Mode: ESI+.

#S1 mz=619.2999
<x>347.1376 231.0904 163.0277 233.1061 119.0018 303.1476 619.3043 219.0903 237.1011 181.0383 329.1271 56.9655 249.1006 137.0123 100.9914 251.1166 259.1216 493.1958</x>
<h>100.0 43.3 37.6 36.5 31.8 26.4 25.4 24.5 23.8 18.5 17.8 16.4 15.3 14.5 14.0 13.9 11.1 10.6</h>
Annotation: Unknown. Retention 487 s.

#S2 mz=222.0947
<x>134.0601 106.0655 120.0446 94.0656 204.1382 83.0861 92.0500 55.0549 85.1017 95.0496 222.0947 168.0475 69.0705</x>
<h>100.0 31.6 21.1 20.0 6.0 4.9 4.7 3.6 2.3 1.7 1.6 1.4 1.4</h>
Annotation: Fragment formulas: 134.0601 C8H8NO+, 120.0446 C7H6NO+, 106.0655 C7H8N+, 94.0656 C6H8N+, 92.0500 C6H6N+, 83.0861 C6H11+. Tentative composition C12H16NOS+. Retention 485 s.

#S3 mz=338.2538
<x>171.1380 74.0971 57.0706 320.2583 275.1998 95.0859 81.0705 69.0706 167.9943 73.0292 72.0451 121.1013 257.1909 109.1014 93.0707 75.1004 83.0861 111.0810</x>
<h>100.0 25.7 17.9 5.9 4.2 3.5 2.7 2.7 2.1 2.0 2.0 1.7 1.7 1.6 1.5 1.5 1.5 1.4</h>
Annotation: Ion formula C16H36NO6+; adduct and structure open. Class: Fatty Acyls. Retention 480 s.

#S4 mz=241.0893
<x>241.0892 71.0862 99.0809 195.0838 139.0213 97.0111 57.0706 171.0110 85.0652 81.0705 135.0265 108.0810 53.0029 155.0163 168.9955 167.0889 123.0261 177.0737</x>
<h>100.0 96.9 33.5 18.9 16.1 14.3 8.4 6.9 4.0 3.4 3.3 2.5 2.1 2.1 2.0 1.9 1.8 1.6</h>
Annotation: C12H17O3S+; most likely C12H16O3S as [M+H]+. No structure assigned. Retention 492 s.

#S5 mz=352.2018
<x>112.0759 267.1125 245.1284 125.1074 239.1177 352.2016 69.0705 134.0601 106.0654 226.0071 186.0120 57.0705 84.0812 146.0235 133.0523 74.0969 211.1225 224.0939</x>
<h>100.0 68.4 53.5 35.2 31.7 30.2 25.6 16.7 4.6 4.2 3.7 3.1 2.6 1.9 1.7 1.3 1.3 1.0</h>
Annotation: C21H26N3O2+; most likely C21H25N3O2 as [M+H]+. No structure assigned. Class: Benzene and substituted derivatives. Retention 484 s.
Structure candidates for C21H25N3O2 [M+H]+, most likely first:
  CN(C(=O)c1ccc(N(C)C(=O)N2CCCCC2)cc1)c1ccccc1 (in silico), p=0.10
  not listed, p=0.90

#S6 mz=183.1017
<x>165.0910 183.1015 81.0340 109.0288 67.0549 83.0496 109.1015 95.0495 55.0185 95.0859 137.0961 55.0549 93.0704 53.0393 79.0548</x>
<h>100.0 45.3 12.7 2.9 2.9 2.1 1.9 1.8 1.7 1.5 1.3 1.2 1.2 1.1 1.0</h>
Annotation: C10H15O3+; most likely C10H14O3 as [M+H]+. No structure assigned. Retention 492 s.

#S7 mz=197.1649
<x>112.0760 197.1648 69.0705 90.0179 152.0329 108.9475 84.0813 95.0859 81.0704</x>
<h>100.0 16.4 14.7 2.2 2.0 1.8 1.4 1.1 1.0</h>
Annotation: Ion formula C11H21N2O+; adduct and structure open. Retention 490 s.

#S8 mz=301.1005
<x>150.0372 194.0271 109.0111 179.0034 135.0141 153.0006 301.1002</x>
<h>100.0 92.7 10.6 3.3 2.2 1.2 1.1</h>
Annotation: Tentative composition C16H17N2O2S+. Retention 488 s.
Structure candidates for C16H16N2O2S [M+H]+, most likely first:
  CN(C(=S)N(C)c1ccc(C(=O)O)cc1)c1ccccc1 (in silico), p=0.11
  not listed, p=0.89

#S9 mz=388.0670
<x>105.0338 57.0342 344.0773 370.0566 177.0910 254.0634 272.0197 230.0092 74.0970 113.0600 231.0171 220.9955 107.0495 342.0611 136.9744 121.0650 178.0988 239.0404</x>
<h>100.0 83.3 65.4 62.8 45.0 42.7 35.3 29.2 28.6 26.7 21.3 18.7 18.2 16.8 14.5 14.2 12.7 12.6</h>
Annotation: Peaks explained: 344.0773 C17H14NO7+, 105.0338 C7H5O+, 57.0342 C3H5O+. The ion is best explained as C18H14NO9+. Retention 487 s.

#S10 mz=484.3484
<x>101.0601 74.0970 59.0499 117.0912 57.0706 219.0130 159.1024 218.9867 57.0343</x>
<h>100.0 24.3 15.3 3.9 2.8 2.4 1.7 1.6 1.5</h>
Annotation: Ion formula C23H50NO9+; adduct and structure open. Retention 481 s.

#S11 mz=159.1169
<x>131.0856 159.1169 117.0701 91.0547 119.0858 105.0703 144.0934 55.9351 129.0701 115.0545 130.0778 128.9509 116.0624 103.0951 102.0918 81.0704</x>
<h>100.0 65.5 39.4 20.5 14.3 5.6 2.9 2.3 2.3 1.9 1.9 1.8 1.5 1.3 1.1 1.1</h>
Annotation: Ion formula C12H15+; adduct and structure open. Retention 481 s.

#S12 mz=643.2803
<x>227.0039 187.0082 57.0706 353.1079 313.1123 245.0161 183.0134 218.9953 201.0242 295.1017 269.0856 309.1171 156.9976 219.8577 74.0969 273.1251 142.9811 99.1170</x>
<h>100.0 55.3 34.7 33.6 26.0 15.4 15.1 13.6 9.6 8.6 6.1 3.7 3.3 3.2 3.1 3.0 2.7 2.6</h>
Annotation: Not annotated. Retention 487 s.

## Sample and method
Acquired on: Q Exactive HF
Preparation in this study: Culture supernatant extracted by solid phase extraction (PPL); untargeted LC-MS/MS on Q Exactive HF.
Extract: solid phase extraction (PPL)
Material: culture supernatant
Study: Iron Oxidizing Bacteria Exo-Metabolomics
Tags: Non-targeted Metabolomics, Iron Oxidizing Bacteria, Exo-Metabolome
